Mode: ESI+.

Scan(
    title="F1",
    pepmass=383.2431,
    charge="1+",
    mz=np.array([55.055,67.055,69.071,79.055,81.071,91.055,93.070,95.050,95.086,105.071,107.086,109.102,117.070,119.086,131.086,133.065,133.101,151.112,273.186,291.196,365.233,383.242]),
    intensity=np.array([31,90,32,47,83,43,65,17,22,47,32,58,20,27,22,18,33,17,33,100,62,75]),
    assignment=["C4H7+","C5H7+","C5H9+","C6H7+","C6H9+","C7H7+","C7H9+","C6H7O+","C7H11+","C8H9+","C8H11+","C8H13+","C9H9+","C9H11+","C10H11+","C9H9O+","C10H13+","C10H15O+","C18H25O2+","C18H27O3+","C21H33O5+","precursor"]
)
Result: Composition C21H35O6+; not identified further. Confidence 1.00. Energy setting: 27.5.

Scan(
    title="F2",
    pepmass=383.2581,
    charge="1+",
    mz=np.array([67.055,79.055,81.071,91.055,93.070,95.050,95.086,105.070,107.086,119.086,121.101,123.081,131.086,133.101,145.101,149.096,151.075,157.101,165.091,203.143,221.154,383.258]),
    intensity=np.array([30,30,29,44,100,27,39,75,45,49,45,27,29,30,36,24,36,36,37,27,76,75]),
    assignment=["C5H7+","C6H7+","C6H9+","C7H7+","C7H9+","C6H7O+","C7H11+","C8H9+","C8H11+","C9H11+","C9H13+","C8H11O+","C10H11+","C10H13+","C11H13+","C10H13O+","C9H11O2+","C12H13+","C10H13O2+","C14H19O+","C14H21O2+","precursor"]
)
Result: C25H35O3+; most likely C25H34O3 as [M+H]+. No structure assigned. Class: Prenol lipids. Confidence 0.74. Energy setting: 27.5.
Chance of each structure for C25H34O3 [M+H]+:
  5,6-epoxy-3-hydroxy-5,6-dihydro-12'-apo-beta-caroten-12'-al, CC(C=O)=CC=CC=C(C)C=CC=C(C)C=CC12OC1(C)CC(O)CC2(C)C: 25%
  CC(C=O)=CC=CC=C(C)C=CC=C(C)C=C=C1C(C)(C)CC(O)CC1(C)O: 4%
  CC(C=CC=C(C)C=CC1=C(C)C(=O)C(O)CC1(C)C)=CC=CC=C(C)CO (in silico): 3%
  not listed: 68%

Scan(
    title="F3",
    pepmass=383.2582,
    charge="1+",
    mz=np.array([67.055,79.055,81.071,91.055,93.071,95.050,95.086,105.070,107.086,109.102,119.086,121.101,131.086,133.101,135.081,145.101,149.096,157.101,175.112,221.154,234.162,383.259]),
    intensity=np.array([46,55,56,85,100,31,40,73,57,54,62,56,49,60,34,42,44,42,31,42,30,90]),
    assignment=["C5H7+","C6H7+","C6H9+","C7H7+","C7H9+","C6H7O+","C7H11+","C8H9+","C8H11+","C8H13+","C9H11+","C9H13+","C10H11+","C10H13+","C9H11O+","C11H13+","C10H13O+","C12H13+","C12H15O+","C14H21O2+","C15H22O2+•","precursor"]
)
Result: C25H35O3+; most likely C25H34O3 as [M+H]+. No structure assigned. Confidence 0.73. Energy setting: 27.5.
Chance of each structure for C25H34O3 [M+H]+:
  5,6-epoxy-3-hydroxy-5,6-dihydro-12'-apo-beta-caroten-12'-al, CC(C=O)=CC=CC=C(C)C=CC=C(C)C=CC12OC1(C)CC(O)CC2(C)C: 25%
  CC(C=O)=CC=CC=C(C)C=CC=C(C)C=C=C1C(C)(C)CC(O)CC1(C)O: 4%
  CC(C=CC=C(C)C=CC1=C(C)C(=O)C(O)CC1(C)C)=CC=CC=C(C)CO (in silico): 3%
  not listed: 68%

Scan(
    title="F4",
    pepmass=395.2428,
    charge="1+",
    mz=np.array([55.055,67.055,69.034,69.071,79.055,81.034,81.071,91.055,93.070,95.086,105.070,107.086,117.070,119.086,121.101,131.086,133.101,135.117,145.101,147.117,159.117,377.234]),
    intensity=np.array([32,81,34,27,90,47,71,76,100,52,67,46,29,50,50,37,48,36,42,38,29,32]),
    assignment=["C4H7+","C5H7+","C4H5O+","C5H9+","C6H7+","C5H5O+","C6H9+","C7H7+","C7H9+","C7H11+","C8H9+","C8H11+","C9H9+","C9H11+","C9H13+","C10H11+","C10H13+","C10H15+","C11H13+","C11H15+","C12H15+","C22H33O5+"]
)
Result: Composition C22H35O6+; not identified further. Confidence 0.99. Energy setting: 27.5.

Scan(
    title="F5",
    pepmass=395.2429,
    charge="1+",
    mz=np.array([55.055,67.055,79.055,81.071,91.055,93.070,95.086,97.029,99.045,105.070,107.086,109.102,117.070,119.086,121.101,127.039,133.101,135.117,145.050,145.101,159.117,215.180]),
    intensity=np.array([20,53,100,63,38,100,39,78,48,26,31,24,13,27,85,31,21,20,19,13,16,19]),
    assignment=["C4H7+","C5H7+","C6H7+","C6H9+","C7H7+","C7H9+","C7H11+","C5H5O2+","C5H7O2+","C8H9+","C8H11+","C8H13+","C9H9+","C9H11+","C9H13+","C6H7O3+","C10H13+","C10H15+","C6H9O4+","C11H13+","C12H15+","C16H23+"]
)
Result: Composition C22H35O6+; not identified further. Confidence 0.99. Energy setting: 27.5.

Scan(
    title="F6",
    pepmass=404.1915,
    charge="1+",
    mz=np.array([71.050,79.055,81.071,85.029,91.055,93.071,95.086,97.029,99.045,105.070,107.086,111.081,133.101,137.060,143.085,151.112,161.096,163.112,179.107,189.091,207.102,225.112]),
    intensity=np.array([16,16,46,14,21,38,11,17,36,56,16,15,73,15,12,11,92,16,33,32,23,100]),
    assignment=["C4H7O+","C6H7+","C6H9+","C4H5O2+","C7H7+","C7H9+","C7H11+","C5H5O2+","C5H7O2+","C8H9+","C8H11+","C7H11O+","C10H13+","C8H9O2+","C11H11+","C10H15O+","C11H13O+","C11H15O+","C11H15O2+","C12H13O2+","C12H15O3+","C12H17O4+"]
)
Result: C18H30NO9+; most likely C18H26O9 as [M+NH4]+. No structure assigned. Confidence 0.97. Energy setting: 27.5.

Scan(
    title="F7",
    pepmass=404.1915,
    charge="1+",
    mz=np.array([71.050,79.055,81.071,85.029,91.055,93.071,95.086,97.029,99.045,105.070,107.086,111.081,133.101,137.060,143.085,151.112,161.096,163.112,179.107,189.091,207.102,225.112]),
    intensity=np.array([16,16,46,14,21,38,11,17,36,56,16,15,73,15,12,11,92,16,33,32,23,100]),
    assignment=["C4H7O+","C6H7+","C6H9+","C4H5O2+","C7H7+","C7H9+","C7H11+","C5H5O2+","C5H7O2+","C8H9+","C8H11+","C7H11O+","C10H13+","C8H9O2+","C11H11+","C10H15O+","C11H13O+","C11H15O+","C11H15O2+","C12H13O2+","C12H15O3+","C12H17O4+"]
)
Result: C18H30NO9+; most likely C18H26O9 as [M+NH4]+. No structure assigned. Confidence 0.97. Energy setting: 27.5.

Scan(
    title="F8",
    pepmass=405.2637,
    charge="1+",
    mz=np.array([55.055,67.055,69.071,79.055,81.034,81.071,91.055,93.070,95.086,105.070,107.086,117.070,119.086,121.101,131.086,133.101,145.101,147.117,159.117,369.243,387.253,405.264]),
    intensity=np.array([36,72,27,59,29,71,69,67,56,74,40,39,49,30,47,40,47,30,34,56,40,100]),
    assignment=["C4H7+","C5H7+","C5H9+","C6H7+","C5H5O+","C6H9+","C7H7+","C7H9+","C7H11+","C8H9+","C8H11+","C9H9+","C9H11+","C9H13+","C10H11+","C10H13+","C11H13+","C11H15+","C12H15+","C24H33O3+","C24H35O4+","precursor"]
)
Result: Composition C24H37O5+; not identified further. Confidence 0.99. Energy setting: 27.5.

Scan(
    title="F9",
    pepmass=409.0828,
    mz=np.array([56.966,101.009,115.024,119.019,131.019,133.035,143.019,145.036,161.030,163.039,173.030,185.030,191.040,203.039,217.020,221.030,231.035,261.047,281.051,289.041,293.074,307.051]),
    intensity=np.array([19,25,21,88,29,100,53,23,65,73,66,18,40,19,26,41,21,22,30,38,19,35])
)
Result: Unknown. Energy setting: 27.5.

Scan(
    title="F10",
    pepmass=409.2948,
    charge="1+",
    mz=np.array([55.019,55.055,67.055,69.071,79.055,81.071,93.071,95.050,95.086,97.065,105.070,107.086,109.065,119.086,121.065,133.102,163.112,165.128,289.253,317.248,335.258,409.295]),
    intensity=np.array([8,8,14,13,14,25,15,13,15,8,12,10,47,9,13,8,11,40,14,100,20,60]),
    assignment=["C3H3O+","C4H7+","C5H7+","C5H9+","C6H7+","C6H9+","C7H9+","C6H7O+","C7H11+","C6H9O+","C8H9+","C8H11+","C7H9O+","C9H11+","C8H9O+","C10H13+","C11H15O+","C11H17O+","C20H33O+","C21H33O2+","C21H35O3+","precursor"]
)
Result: C24H41O5+; most likely C24H40O5 as [M+H]+. No structure assigned. Class: Fatty Acyls. Confidence 0.78. Energy setting: 27.5.

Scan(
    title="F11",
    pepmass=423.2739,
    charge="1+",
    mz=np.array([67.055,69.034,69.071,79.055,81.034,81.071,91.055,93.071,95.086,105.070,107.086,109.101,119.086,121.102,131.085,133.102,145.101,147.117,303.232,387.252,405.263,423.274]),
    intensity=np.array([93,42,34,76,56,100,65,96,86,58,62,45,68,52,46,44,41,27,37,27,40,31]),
    assignment=["C5H7+","C4H5O+","C5H9+","C6H7+","C5H5O+","C6H9+","C7H7+","C7H9+","C7H11+","C8H9+","C8H11+","C8H13+","C9H11+","C9H13+","C10H11+","C10H13+","C11H13+","C11H15+","C20H31O2+","","","precursor"]
)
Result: Composition C24H39O6+; not identified further. Confidence 0.99. Energy setting: 27.5.

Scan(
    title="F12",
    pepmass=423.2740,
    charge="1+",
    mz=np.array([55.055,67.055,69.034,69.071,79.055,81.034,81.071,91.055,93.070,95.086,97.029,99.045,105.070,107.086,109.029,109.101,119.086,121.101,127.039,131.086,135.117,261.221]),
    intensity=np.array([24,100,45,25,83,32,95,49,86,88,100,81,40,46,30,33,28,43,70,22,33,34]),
    assignment=["C4H7+","C5H7+","C4H5O+","C5H9+","C6H7+","C5H5O+","C6H9+","C7H7+","C7H9+","C7H11+","C5H5O2+","C5H7O2+","C8H9+","C8H11+","C6H5O2+","C8H13+","C9H11+","C9H13+","C6H7O3+","C10H11+","C10H15+","C18H29O+"]
)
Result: Composition C24H39O6+; not identified further. Confidence 0.98. Energy setting: 27.5.

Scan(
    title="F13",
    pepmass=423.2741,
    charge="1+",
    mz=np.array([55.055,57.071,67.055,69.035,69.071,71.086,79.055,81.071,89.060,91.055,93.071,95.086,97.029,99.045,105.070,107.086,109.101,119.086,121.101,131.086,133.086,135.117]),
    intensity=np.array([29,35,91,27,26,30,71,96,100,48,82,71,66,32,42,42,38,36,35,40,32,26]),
    assignment=["C4H7+","C4H9+","C5H7+","C4H5O+","C5H9+","C5H11+","C6H7+","C6H9+","","C7H7+","C7H9+","C7H11+","C5H5O2+","C5H7O2+","C8H9+","C8H11+","C8H13+","C9H11+","C9H13+","C10H11+","","C10H15+"]
)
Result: Composition C24H39O6+; not identified further. Confidence 0.98. Energy setting: 27.5.

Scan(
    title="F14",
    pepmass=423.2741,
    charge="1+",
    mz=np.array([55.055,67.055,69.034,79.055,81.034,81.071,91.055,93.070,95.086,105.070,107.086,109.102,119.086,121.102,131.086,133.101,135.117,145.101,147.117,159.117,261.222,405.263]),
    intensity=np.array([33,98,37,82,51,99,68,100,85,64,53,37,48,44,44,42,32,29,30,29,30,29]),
    assignment=["C4H7+","C5H7+","C4H5O+","C6H7+","C5H5O+","C6H9+","C7H7+","C7H9+","C7H11+","C8H9+","C8H11+","C8H13+","C9H11+","C9H13+","C10H11+","C10H13+","C10H15+","C11H13+","C11H15+","C12H15+","C18H29O+","C24H37O5+"]
)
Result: Composition C24H39O6+; not identified further. Confidence 0.99. Energy setting: 27.5.

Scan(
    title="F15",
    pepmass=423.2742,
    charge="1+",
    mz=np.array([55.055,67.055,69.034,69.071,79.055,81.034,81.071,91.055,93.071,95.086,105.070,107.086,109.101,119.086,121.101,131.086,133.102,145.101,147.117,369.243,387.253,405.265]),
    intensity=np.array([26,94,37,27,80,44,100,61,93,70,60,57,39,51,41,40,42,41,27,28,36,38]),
    assignment=["C4H7+","C5H7+","C4H5O+","C5H9+","C6H7+","C5H5O+","C6H9+","C7H7+","C7H9+","C7H11+","C8H9+","C8H11+","C8H13+","C9H11+","C9H13+","C10H11+","C10H13+","C11H13+","C11H15+","C24H33O3+","C24H35O4+","C24H37O5+"]
)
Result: Composition C24H39O6+; not identified further. Confidence 0.99. Energy setting: 27.5.

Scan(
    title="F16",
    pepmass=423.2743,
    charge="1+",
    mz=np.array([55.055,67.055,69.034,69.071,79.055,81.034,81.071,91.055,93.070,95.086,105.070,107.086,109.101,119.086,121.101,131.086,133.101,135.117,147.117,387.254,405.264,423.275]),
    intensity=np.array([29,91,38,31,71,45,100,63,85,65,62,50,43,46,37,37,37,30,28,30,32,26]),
    assignment=["C4H7+","C5H7+","C4H5O+","C5H9+","C6H7+","C5H5O+","C6H9+","C7H7+","C7H9+","C7H11+","C8H9+","C8H11+","C8H13+","C9H11+","C9H13+","C10H11+","C10H13+","C10H15+","C11H15+","C24H35O4+","C24H37O5+","precursor"]
)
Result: Composition C24H39O6+; not identified further. Confidence 0.99. Energy setting: 27.5.

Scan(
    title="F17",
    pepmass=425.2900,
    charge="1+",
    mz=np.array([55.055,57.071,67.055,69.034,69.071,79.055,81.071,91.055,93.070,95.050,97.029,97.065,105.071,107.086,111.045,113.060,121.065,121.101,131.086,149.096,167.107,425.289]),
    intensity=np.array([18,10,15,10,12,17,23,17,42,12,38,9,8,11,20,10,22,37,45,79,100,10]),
    assignment=["C4H7+","C4H9+","C5H7+","C4H5O+","C5H9+","C6H7+","C6H9+","C7H7+","C7H9+","C6H7O+","C5H5O2+","C6H9O+","C8H9+","C8H11+","C6H7O2+","C6H9O2+","C8H9O+","C9H13+","C10H11+","C10H13O+","C10H15O2+","precursor"]
)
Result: Composition C24H41O6+; not identified further. Confidence 0.98. Energy setting: 27.5.

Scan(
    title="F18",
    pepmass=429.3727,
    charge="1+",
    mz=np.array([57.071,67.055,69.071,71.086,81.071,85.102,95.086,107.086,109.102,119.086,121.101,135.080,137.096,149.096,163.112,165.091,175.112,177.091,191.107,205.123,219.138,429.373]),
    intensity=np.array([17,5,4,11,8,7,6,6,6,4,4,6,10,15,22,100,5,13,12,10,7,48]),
    assignment=["C4H9+","C5H7+","C5H9+","C5H11+","C6H9+","C6H13+","C7H11+","C8H11+","C8H13+","","C9H13+","C9H11O+","C9H13O+","C10H13O+","C11H15O+","C10H13O2+","C12H15O+","C11H13O2+","C12H15O2+","C13H17O2+","C14H19O2+","precursor"]
)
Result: Composition C29H49O2+; not identified further. Class: Prenol lipids. Confidence 0.99. Energy setting: 27.5.

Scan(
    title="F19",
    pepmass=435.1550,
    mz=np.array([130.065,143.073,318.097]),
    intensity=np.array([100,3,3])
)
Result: No annotation. Energy setting: 27.5.

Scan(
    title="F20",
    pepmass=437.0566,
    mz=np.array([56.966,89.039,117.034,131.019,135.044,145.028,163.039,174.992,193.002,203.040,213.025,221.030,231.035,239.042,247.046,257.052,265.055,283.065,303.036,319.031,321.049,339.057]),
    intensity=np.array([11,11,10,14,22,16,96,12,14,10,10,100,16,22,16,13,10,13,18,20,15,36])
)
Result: No confident match or formula. Energy setting: 27.5.

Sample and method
Species named by the depositors: Raphanus sativus
MS platform: Q Exactive
Study: Reference metabolome of Raphanus sativus, several tissues, redundant spectra removed
